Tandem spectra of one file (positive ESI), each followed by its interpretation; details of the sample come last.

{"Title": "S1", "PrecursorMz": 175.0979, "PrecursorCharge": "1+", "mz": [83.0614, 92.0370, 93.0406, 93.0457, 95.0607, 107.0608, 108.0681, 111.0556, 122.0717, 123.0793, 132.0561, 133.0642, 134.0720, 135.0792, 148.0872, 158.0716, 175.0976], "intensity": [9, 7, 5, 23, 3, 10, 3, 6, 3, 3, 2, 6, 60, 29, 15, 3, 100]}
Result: Ion formula C9H11N4+; adduct and structure open. Estimated probability 0.97. It comes off at 707 s.
Peak formulas, by exact mass: 175.0976 C9H11N4+ precursor; 158.0716 C9H8N3+ (loss of NH3); 148.0872 C8H10N3+ (loss of HCN); 135.0792 C7H9N3+•; 134.0720 C7H8N3+ (loss of C2H3N); 132.0561 C7H6N3+ (loss of C2H5N); 122.0717 C6H8N3+ (loss of C3H3N); 107.0608 C6H7N2+ (loss of C3H4N2); 95.0607 C5H7N2+ (loss of C4H4N2); 93.0457 C5H5N2+ (loss of C4H6N2); 92.0370 C5H4N2+•

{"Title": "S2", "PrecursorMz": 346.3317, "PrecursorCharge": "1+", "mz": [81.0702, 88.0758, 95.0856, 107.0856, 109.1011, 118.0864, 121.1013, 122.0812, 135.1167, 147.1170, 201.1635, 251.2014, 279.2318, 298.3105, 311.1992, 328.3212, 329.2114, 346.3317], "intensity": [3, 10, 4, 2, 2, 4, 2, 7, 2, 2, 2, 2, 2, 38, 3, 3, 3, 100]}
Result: Ion formula C20H44NO3+; adduct and structure open. Estimated probability 1.00. It comes off at 617 s.
Peak formulas, by exact mass: 346.3317 C20H44NO3+ precursor; 328.3212 C20H42NO2+ (loss of H2O); 298.3105 C19H40NO+ (loss of CH4O2); 147.1170 C11H15+ (loss of C9H29NO3); 135.1167 C10H15+; 122.0812 C4H12NO3+; 121.1013 C9H13+; 118.0864 C5H12NO2+; 109.1011 C8H13+; 107.0856 C8H11+; 95.0856 C7H11+; 88.0758 C4H10NO+; 81.0702 C6H9+

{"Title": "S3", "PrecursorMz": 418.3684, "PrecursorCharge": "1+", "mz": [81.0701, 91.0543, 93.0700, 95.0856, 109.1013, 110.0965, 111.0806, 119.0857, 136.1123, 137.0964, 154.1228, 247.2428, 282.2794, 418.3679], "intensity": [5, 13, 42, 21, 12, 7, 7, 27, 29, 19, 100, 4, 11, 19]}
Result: Ion formula probably C27H48NO2+. Estimated probability 0.60. It comes off at 701 s.
Peak formulas, by exact mass: 418.3679 C27H48NO2+ precursor; 282.2794 C18H36NO+ (loss of C9H12O); 247.2428 C18H31+ (loss of C9H17NO2); 154.1228 C9H16NO+; 137.0964 C9H13O+; 136.1123 C9H14N+; 119.0857 C9H11+; 111.0806 C7H11O+; 110.0965 C7H12N+; 109.1013 C8H13+; 95.0856 C7H11+; 93.0700 C7H9+; 91.0543 C7H7+; 81.0701 C6H9+

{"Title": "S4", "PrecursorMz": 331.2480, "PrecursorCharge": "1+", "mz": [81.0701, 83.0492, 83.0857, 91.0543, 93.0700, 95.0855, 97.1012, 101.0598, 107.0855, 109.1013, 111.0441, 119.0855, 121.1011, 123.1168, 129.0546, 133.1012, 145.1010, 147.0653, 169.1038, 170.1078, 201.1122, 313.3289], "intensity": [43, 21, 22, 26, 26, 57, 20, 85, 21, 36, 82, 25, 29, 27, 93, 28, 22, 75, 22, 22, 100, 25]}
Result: Ion C18H35O5+, likely [M+H]+ of C18H34O5; structure open. Estimated probability 0.98. It comes off at 630 s.
Peak formulas, by exact mass: 201.1122 C10H17O4+ (loss of C8H18O); 147.0653 C6H11O4+ (loss of C12H24O); 145.1010 C11H13+ (loss of C7H22O5); 133.1012 C10H13+ (loss of C8H22O5); 129.0546 C6H9O3+; 123.1168 C9H15+; 121.1011 C9H13+; 119.0855 C9H11+; 111.0441 C6H7O2+; 109.1013 C8H13+; 107.0855 C8H11+; 101.0598 C5H9O2+; 97.1012 C7H13+; 95.0855 C7H11+; 93.0700 C7H9+; 91.0543 C7H7+; 83.0857 C6H11+; 83.0492 C5H7O+; 81.0701 C6H9+

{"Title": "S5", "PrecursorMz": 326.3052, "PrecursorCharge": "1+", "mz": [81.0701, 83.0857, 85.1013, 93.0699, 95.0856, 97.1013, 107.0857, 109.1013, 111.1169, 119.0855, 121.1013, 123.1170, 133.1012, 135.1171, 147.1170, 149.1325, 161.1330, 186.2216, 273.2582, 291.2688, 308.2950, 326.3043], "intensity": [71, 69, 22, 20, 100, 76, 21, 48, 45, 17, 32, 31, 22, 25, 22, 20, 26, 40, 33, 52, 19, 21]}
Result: Ion formula C20H40NO2+; adduct and structure open. Estimated probability 0.99. It comes off at 658 s.
Peak formulas, by exact mass: 326.3043 C20H40NO2+ precursor; 308.2950 C20H38NO+ (loss of H2O); 291.2688 C20H35O+ (loss of H2O + NH3); 273.2582 C20H33+ (loss of 2 H2O + NH3); 186.2216 C12H28N+ (loss of C8H12O2); 161.1330 C12H17+ (loss of C8H23NO2); 149.1325 C11H17+ (loss of C9H23NO2); 147.1170 C11H15+ (loss of C9H25NO2); 135.1171 C10H15+ (loss of C10H25NO2); 133.1012 C10H13+ (loss of C10H27NO2); 123.1170 C9H15+; 121.1013 C9H13+; 119.0855 C9H11+; 111.1169 C8H15+; 109.1013 C8H13+; 107.0857 C8H11+; 97.1013 C7H13+; 95.0856 C7H11+; 93.0699 C7H9+; 85.1013 C6H13+; 83.0857 C6H11+; 81.0701 C6H9+

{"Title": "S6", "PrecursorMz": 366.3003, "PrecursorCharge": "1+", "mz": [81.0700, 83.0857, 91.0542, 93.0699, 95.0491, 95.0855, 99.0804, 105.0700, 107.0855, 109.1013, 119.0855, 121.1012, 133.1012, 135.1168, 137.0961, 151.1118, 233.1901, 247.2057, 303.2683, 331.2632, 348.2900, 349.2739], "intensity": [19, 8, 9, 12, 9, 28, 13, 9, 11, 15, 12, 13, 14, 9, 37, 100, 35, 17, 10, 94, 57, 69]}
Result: Ion formula C22H40NO3+; adduct and structure open. Estimated probability 0.99. It comes off at 618 s.
Peak formulas, by exact mass: 349.2739 C22H37O3+ (loss of NH3); 348.2900 C22H38NO2+ (loss of H2O); 331.2632 C22H35O2+ (loss of H2O + NH3); 303.2683 C21H35O+ (loss of CH5NO2); 247.2057 C17H27O+ (loss of C5H13NO2); 233.1901 C16H25O+ (loss of C6H15NO2); 151.1118 C10H15O+; 137.0961 C9H13O+; 135.1168 C10H15+; 133.1012 C10H13+; 121.1012 C9H13+; 119.0855 C9H11+; 109.1013 C8H13+; 107.0855 C8H11+; 105.0700 C8H9+; 99.0804 C6H11O+; 95.0855 C7H11+; 95.0491 C6H7O+; 93.0699 C7H9+; 91.0542 C7H7+; 83.0857 C6H11+; 81.0700 C6H9+

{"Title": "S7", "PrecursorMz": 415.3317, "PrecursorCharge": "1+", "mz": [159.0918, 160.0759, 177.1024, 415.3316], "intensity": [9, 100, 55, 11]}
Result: Ion C26H43N2O2+, likely [M+H]+ of C26H42N2O2; structure open. Estimated probability 0.93. It comes off at 681 s.
Possible structures for C26H42N2O2 [M+H]+ (probability): 9% C16 0 N-Acyl Serotonin, CCCCCCCCCCCCCCCC(=O)NCCc1c[nH]c2ccc(O)cc12; 6% CCCCCCCCCCCCCCCC(=O)NCCN1Cc2ccccc2C1=O (in silico); 85% none of these
Peak formulas, by exact mass: 415.3316 C26H43N2O2+ precursor; 177.1024 C10H13N2O+; 160.0759 C10H10NO+; 159.0918 C10H11N2+

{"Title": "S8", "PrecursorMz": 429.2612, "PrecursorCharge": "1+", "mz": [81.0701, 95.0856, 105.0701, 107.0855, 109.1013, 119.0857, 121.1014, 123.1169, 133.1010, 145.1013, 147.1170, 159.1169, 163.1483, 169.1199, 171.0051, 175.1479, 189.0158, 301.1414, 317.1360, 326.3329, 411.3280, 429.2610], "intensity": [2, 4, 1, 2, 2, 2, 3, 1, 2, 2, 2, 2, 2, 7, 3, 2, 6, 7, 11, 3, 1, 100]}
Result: Ion C24H38NaO5+, likely [M+Na]+ of C24H38O5; structure open. Estimated probability 0.95. It comes off at 658 s.
Peak formulas, by exact mass: 429.2610 C24H38NaO5+ precursor; 317.1360 C16H22NaO5+ (loss of C8H16); 301.1414 C16H22NaO4+ (loss of C8H16O); 189.0158 C8H6NaO4+; 175.1479 C13H19+; 169.1199 C8H18NaO2+; 163.1483 C12H19+; 159.1169 C12H15+; 147.1170 C11H15+; 145.1013 C11H13+; 133.1010 C10H13+; 123.1169 C9H15+; 121.1014 C9H13+; 119.0857 C9H11+; 109.1013 C8H13+; 107.0855 C8H11+; 105.0701 C8H9+; 95.0856 C7H11+; 81.0701 C6H9+

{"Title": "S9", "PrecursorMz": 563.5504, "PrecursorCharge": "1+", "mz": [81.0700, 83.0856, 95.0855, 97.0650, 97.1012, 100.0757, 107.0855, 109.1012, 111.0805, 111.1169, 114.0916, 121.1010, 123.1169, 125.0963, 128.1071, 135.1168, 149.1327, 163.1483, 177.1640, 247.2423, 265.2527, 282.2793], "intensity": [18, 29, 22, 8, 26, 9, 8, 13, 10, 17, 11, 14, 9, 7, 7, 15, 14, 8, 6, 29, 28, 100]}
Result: Ion formula C36H71N2O2+; adduct and structure open. Estimated probability 1.00. It comes off at 677 s.
Peak formulas, by exact mass: 282.2793 C18H36NO+; 265.2527 C18H33O+; 247.2423 C18H31+; 177.1640 C13H21+; 163.1483 C12H19+; 149.1327 C11H17+; 135.1168 C10H15+; 128.1071 C7H14NO+; 125.0963 C8H13O+; 123.1169 C9H15+; 121.1010 C9H13+; 114.0916 C6H12NO+; 111.1169 C8H15+; 111.0805 C7H11O+; 109.1012 C8H13+; 107.0855 C8H11+; 100.0757 C5H10NO+; 97.1012 C7H13+; 97.0650 C6H9O+; 95.0855 C7H11+; 83.0856 C6H11+; 81.0700 C6H9+

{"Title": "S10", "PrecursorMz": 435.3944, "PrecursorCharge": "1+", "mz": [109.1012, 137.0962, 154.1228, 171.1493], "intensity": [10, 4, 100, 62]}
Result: Ion formula C27H51N2O2+; adduct and structure open. Estimated probability 1.00. It comes off at 683 s.
Peak formulas, by exact mass: 171.1493 C9H19N2O+; 154.1228 C9H16NO+; 137.0962 C9H13O+; 109.1012 C8H13+

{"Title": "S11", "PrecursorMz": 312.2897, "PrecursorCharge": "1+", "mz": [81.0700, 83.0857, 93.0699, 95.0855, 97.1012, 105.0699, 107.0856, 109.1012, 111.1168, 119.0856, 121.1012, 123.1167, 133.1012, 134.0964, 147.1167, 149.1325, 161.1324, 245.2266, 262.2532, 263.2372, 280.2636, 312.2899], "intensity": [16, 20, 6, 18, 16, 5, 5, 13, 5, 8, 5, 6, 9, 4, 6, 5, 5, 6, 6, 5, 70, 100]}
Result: Ion formula C19H38NO2+; adduct and structure open. Estimated probability 1.00. It comes off at 608 s.
Peak formulas, by exact mass: 312.2899 C19H38NO2+ precursor; 280.2636 C18H34NO+ (loss of CH4O); 263.2372 C18H31O+ (loss of CH7NO); 262.2532 C18H32N+ (loss of CH6O2); 245.2266 C18H29+ (loss of CH9NO2); 161.1324 C12H17+ (loss of C7H21NO2); 149.1325 C11H17+ (loss of C8H21NO2); 147.1167 C11H15+ (loss of C8H23NO2); 134.0964 C9H12N+ (loss of C10H26O2); 133.1012 C10H13+ (loss of C9H25NO2); 123.1167 C9H15+ (loss of C10H23NO2); 121.1012 C9H13+ (loss of C10H25NO2); 119.0856 C9H11+ (loss of C10H27NO2); 111.1168 C8H15+; 109.1012 C8H13+; 107.0856 C8H11+; 105.0699 C8H9+; 97.1012 C7H13+; 95.0855 C7H11+; 93.0699 C7H9+; 83.0857 C6H11+; 81.0700 C6H9+

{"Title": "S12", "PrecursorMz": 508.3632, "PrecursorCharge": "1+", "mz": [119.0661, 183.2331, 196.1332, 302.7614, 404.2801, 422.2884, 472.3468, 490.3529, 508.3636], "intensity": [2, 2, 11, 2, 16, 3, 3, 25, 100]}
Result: Ion formula probably C29H50NO6+. Estimated probability 0.87. It comes off at 590 s.
Peak formulas, by exact mass: 508.3636 C29H50NO6+ precursor; 490.3529 C29H48NO5+ (loss of H2O); 404.2801 C24H38NO4+ (loss of C5H12O2); 196.1332 C11H18NO2+

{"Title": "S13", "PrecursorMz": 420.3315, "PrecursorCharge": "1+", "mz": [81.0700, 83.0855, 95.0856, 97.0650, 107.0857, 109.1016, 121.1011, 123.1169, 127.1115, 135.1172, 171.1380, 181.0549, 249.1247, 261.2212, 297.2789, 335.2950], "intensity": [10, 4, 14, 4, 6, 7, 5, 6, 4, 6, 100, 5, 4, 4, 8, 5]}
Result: Ion C22H46NO6+, likely [M+NH4]+ of C22H42O6; structure open. Estimated probability 0.92. It comes off at 671 s.
Peak formulas, by exact mass: 297.2789 C19H37O2+ (loss of C3H9NO4); 171.1380 C10H19O2+; 135.1172 C10H15+; 127.1115 C8H15O+; 123.1169 C9H15+; 121.1011 C9H13+; 109.1016 C8H13+; 107.0857 C8H11+; 97.0650 C6H9O+; 95.0856 C7H11+; 83.0855 C6H11+; 81.0700 C6H9+

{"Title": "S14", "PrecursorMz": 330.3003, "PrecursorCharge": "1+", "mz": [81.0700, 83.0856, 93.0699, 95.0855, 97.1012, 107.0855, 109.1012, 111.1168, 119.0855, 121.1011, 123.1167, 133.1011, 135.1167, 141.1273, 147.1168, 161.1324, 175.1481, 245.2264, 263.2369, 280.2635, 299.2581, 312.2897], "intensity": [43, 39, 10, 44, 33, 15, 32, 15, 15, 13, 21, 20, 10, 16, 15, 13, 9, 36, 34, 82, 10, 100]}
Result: Ion formula C19H40NO3+; adduct and structure open. Likely class: Fatty Acyls. Estimated probability 0.99. It comes off at 608 s.
Peak formulas, by exact mass: 312.2897 C19H38NO2+ (loss of H2O); 299.2581 C18H35O3+ (loss of CH5N); 280.2635 C18H34NO+ (loss of CH6O2); 263.2369 C18H31O+ (loss of CH9NO2); 245.2264 C18H29+ (loss of CH11NO3); 175.1481 C13H19+ (loss of C6H21NO3); 161.1324 C12H17+ (loss of C7H23NO3); 147.1168 C11H15+ (loss of C8H25NO3); 141.1273 C9H17O+ (loss of C10H23NO2); 135.1167 C10H15+ (loss of C9H25NO3); 133.1011 C10H13+ (loss of C9H27NO3); 123.1167 C9H15+; 121.1011 C9H13+; 119.0855 C9H11+; 111.1168 C8H15+; 109.1012 C8H13+; 107.0855 C8H11+; 97.1012 C7H13+; 95.0855 C7H11+; 93.0699 C7H9+; 83.0856 C6H11+; 81.0700 C6H9+

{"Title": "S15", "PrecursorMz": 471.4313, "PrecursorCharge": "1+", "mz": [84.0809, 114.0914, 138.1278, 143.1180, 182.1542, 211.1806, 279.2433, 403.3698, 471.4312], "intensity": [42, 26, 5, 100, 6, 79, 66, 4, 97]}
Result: Ion C31H55N2O+, likely [M+H]+ of C31H54N2O; structure open. Estimated probability 0.94. It comes off at 607 s.
Peak formulas, by exact mass: 471.4312 C31H55N2O+ precursor; 403.3698 C26H47N2O+ (loss of C5H8); 279.2433 C17H31N2O+ (loss of C14H24); 211.1806 C12H23N2O+; 182.1542 C11H20NO+; 143.1180 C7H15N2O+; 138.1278 C9H16N+; 114.0914 C6H12NO+; 84.0809 C5H10N+

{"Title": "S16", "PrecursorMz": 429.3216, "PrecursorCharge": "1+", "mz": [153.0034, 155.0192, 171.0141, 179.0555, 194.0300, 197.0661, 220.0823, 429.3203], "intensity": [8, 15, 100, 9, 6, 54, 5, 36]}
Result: No confident match or formula. It comes off at 689 s.

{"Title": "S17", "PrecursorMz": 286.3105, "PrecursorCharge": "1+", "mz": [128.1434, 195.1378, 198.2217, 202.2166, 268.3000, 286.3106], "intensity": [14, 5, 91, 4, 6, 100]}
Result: Ion C18H40NO+, likely [M+H]+ of C18H39NO; structure open. Estimated probability 0.89. It comes off at 589 s.
Peak formulas, by exact mass: 286.3106 C18H40NO+ precursor; 268.3000 C18H38N+ (loss of H2O); 202.2166 C12H28NO+ (loss of C6H12); 198.2217 C13H28N+ (loss of C5H12O); 128.1434 C8H18N+ (loss of C10H22O)

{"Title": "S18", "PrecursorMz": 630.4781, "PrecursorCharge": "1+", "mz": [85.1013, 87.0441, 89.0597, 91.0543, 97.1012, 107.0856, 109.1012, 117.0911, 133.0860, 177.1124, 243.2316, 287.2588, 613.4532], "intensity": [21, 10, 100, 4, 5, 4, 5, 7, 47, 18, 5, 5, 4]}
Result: Ion formula probably C31H68NO11+. Estimated probability 0.78. It comes off at 636 s.
Possible structures for C31H64O11 [M+NH4]+ (probability): 30% CCCCCCCCCCCOCCOCCOCCOCCOCCOCCOCCOCCOCCOCCO; 4% CCCCCCCCCCOCC(C)OCCOCCOCCOCCOCCOCCOCCOCCOCCO (in silico); 66% none of these
Peak formulas, by exact mass: 613.4532 C31H65O11+ (loss of NH3); 287.2588 C17H35O3+; 243.2316 C15H31O2+; 177.1124 C8H17O4+; 133.0860 C6H13O3+; 117.0911 C6H13O2+; 109.1012 C8H13+; 107.0856 C8H11+; 97.1012 C7H13+; 91.0543 C7H7+; 89.0597 C4H9O2+; 87.0441 C4H7O2+; 85.1013 C6H13+

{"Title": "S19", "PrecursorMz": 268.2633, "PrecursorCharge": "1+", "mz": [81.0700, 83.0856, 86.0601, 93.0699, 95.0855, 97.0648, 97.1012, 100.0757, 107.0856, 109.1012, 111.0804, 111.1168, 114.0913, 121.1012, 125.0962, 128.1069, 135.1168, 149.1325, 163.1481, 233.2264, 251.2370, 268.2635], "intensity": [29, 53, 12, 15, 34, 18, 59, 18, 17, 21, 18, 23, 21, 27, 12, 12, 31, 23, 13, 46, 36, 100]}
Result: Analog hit: FA 18:1 amide | [M+H]+ | delta -14.0157 | -CH2. Ion C17H34NO+, neutral C17H33NO. Suggests one CH2 fewer (demethylated form or lower homolog). The scaffold is a hypothesis. It comes off at 662 s.
Peak formulas, by exact mass: 268.2635 C17H34NO+ precursor; 251.2370 C17H31O+ (loss of NH3); 233.2264 C17H29+ (loss of H2O + NH3); 135.1168 C10H15+ (loss of C7H19NO); 128.1069 C7H14NO+ (loss of C10H20); 125.0962 C8H13O+ (loss of C9H21N); 121.1012 C9H13+ (loss of C8H21NO); 114.0913 C6H12NO+ (loss of C11H22); 111.1168 C8H15+ (loss of C9H19NO); 111.0804 C7H11O+ (loss of C10H23N); 109.1012 C8H13+ (loss of C9H21NO); 107.0856 C8H11+ (loss of C9H23NO); 100.0757 C5H10NO+ (loss of C12H24); 97.1012 C7H13+ (loss of C10H21NO); 97.0648 C6H9O+ (loss of C11H25N); 95.0855 C7H11+ (loss of C10H23NO); 93.0699 C7H9+ (loss of C10H25NO); 86.0601 C4H8NO+ (loss of C13H26); 83.0856 C6H11+ (loss of C11H23NO); 81.0700 C6H9+ (loss of C11H25NO)

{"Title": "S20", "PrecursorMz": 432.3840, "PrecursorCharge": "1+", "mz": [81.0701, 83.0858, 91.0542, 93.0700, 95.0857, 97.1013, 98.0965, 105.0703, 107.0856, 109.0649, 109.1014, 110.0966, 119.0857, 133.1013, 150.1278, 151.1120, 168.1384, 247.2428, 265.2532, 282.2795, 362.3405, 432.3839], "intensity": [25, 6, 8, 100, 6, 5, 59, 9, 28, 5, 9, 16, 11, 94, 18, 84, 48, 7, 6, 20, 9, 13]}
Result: Ion C28H50NO2+, likely [M+H]+ of C28H49NO2; structure open. Estimated probability 0.77. It comes off at 704 s.
Peak formulas, by exact mass: 432.3839 C28H50NO2+ precursor; 362.3405 C24H44NO+ (loss of C4H6O); 282.2795 C18H36NO+ (loss of C10H14O); 265.2532 C18H33O+ (loss of C10H17NO); 247.2428 C18H31+ (loss of C10H19NO2); 168.1384 C10H18NO+; 151.1120 C10H15O+; 150.1278 C10H16N+; 133.1013 C10H13+; 119.0857 C9H11+; 110.0966 C7H12N+; 109.1014 C8H13+; 109.0649 C7H9O+; 107.0856 C8H11+; 105.0703 C8H9+; 98.0965 C6H12N+; 97.1013 C7H13+; 95.0857 C7H11+; 93.0700 C7H9+; 91.0542 C7H7+; 83.0858 C6H11+; 81.0701 C6H9+

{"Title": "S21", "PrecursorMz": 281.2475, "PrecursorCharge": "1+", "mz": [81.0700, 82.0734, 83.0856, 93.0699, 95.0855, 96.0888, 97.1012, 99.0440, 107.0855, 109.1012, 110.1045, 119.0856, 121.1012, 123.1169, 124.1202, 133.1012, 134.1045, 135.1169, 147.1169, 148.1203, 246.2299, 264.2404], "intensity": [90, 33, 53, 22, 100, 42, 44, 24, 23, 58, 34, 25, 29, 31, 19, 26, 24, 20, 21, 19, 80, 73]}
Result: Ion formula C18H33O2+; adduct and structure open. Estimated probability 1.00. It comes off at 634 s.
Peak formulas, by exact mass: 147.1169 C11H15+ (loss of C7H18O2); 135.1169 C10H15+ (loss of C8H18O2); 133.1012 C10H13+ (loss of C8H20O2); 123.1169 C9H15+ (loss of C9H18O2); 121.1012 C9H13+ (loss of C9H20O2); 119.0856 C9H11+ (loss of C9H22O2); 109.1012 C8H13+ (loss of C10H20O2); 107.0855 C8H11+ (loss of C10H22O2); 99.0440 C5H7O2+ (loss of C13H26); 97.1012 C7H13+ (loss of C11H20O2); 95.0855 C7H11+ (loss of C11H22O2); 93.0699 C7H9+ (loss of C11H24O2); 83.0856 C6H11+ (loss of C12H22O2); 81.0700 C6H9+

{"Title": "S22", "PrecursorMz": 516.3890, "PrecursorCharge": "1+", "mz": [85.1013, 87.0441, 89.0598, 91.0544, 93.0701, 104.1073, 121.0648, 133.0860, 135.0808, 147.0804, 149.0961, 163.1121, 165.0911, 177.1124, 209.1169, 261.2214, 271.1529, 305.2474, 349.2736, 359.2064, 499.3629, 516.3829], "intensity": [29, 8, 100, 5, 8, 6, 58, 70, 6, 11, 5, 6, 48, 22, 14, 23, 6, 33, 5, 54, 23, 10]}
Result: Ion formula C28H54NO7+; adduct and structure open. Estimated probability 1.00. It comes off at 652 s.
Peak formulas, by exact mass: 499.3629 C28H51O7+ (loss of NH3); 359.2064 C18H31O7+ (loss of C10H23N); 261.2214 C18H29O+; 209.1169 C12H17O3+; 165.0911 C10H13O2+; 163.1121 C11H15O+; 149.0961 C10H13O+; 147.0804 C10H11O+; 135.0808 C9H11O+; 121.0648 C8H9O+; 93.0701 C7H9+; 91.0544 C7H7+; 87.0441 C4H7O2+; 85.1013 C6H13+

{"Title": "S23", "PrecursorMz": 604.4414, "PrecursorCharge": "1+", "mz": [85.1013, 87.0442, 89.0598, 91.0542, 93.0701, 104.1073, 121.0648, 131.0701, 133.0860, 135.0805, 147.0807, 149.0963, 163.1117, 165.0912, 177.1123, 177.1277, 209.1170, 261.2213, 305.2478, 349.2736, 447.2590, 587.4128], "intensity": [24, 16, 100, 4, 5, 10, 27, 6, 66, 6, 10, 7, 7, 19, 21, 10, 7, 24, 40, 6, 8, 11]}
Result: Ion formula C32H62NO9+; adduct and structure open. Estimated probability 0.99. It comes off at 651 s.
Peak formulas, by exact mass: 447.2590 C22H39O9+ (loss of C10H23N); 305.2478 C20H33O2+; 261.2213 C18H29O+; 209.1170 C12H17O3+; 177.1277 C12H17O+; 165.0912 C10H13O2+; 163.1117 C11H15O+; 149.0963 C10H13O+; 147.0807 C10H11O+; 135.0805 C9H11O+; 131.0701 C6H11O3+; 121.0648 C8H9O+; 93.0701 C7H9+; 91.0542 C7H7+; 87.0442 C4H7O2+; 85.1013 C6H13+

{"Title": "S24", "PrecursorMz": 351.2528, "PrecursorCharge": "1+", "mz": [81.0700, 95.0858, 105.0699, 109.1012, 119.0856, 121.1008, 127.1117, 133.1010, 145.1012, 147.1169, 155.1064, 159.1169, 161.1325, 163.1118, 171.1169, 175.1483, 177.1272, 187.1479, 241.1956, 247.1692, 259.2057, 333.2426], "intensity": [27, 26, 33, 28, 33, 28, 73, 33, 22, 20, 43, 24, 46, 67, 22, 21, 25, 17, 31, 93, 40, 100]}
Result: Not annotated. It comes off at 593 s.

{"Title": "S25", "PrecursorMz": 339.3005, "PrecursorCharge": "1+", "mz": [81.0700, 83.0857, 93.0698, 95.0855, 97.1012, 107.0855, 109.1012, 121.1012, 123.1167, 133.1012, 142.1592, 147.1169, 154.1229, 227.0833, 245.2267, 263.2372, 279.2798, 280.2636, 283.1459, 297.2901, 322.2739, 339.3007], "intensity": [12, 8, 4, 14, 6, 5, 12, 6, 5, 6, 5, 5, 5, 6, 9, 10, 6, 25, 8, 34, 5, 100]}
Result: Ion formula probably C20H39N2O2+. This ion alone may not settle the call. Estimated probability 0.77. It comes off at 634 s.
Peak formulas, by exact mass: 339.3007 C20H39N2O2+ precursor; 322.2739 C20H36NO2+ (loss of NH3); 297.2901 C18H37N2O+ (loss of C2H2O); 280.2636 C18H34NO+ (loss of C2H5NO); 279.2798 C18H35N2+ (loss of C2H4O2); 263.2372 C18H31O+ (loss of C2H8N2O); 245.2267 C18H29+ (loss of C2H10N2O2); 154.1229 C9H16NO+ (loss of C11H23NO); 147.1169 C11H15+ (loss of C9H24N2O2); 142.1592 C9H20N+ (loss of C11H19NO2); 133.1012 C10H13+; 123.1167 C9H15+; 121.1012 C9H13+; 109.1012 C8H13+; 107.0855 C8H11+; 97.1012 C7H13+; 95.0855 C7H11+; 93.0698 C7H9+; 83.0857 C6H11+; 81.0700 C6H9+

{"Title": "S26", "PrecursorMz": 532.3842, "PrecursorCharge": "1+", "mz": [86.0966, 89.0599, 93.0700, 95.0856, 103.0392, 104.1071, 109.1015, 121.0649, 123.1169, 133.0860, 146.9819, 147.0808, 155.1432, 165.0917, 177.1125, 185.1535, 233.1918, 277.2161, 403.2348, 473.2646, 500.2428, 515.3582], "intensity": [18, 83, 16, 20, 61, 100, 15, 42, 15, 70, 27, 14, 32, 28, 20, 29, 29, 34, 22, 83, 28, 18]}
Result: Ion formula C28H54NO8+; adduct and structure open. Estimated probability 0.99. It comes off at 627 s.
Peak formulas, by exact mass: 515.3582 C28H51O8+ (loss of NH3); 277.2161 C18H29O2+; 185.1535 C11H21O2+; 165.0917 C10H13O2+; 155.1432 C10H19O+; 147.0808 C10H11O+; 123.1169 C9H15+; 121.0649 C8H9O+; 109.1015 C8H13+; 103.0392 C4H7O3+; 95.0856 C7H11+; 93.0700 C7H9+

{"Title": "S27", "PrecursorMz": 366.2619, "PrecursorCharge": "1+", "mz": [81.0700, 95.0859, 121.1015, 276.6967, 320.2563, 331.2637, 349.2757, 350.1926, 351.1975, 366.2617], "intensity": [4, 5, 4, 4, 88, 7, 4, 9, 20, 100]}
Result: Ion formula C19H37NNaO4+; adduct and structure open. This ion alone may not settle the call. Estimated probability 0.95. It comes off at 600 s.
Peak formulas, by exact mass: 366.2617 C19H37NNaO4+ precursor; 320.2563 C18H35NNaO2+ (loss of CH2O2); 121.1015 C9H13+; 95.0859 C7H11+; 81.0700 C6H9+

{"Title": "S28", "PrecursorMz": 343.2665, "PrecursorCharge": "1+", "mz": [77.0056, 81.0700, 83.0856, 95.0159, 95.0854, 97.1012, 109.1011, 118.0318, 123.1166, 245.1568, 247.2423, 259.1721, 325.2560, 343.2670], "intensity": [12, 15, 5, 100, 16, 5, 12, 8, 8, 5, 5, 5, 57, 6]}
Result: Ion formula probably C20H39O2S+. Estimated probability 0.76. It comes off at 589 s.
Peak formulas, by exact mass: 343.2670 C20H39O2S+ precursor; 325.2560 C20H37OS+ (loss of H2O); 259.1721 C14H27O2S+ (loss of C6H12); 247.2423 C18H31+ (loss of C2H8O2S); 245.1568 C13H25O2S+ (loss of C7H14); 123.1166 C9H15+; 109.1011 C8H13+; 97.1012 C7H13+; 95.0854 C7H11+; 95.0159 C2H7O2S+; 83.0856 C6H11+; 81.0700 C6H9+; 77.0056 C2H5OS+

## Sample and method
Source given for the study: environmental samples
Instrument: Q Exactive
Sample metadata: extract: solid phase extraction (PPL), methanol; method: C18 reverse phase, Q Exactive, positive ESI; material: dissolved organic matter from seawater (PPL extract); setting: oxycline
Study: Lab ETNP 2017 and 2018
Accession: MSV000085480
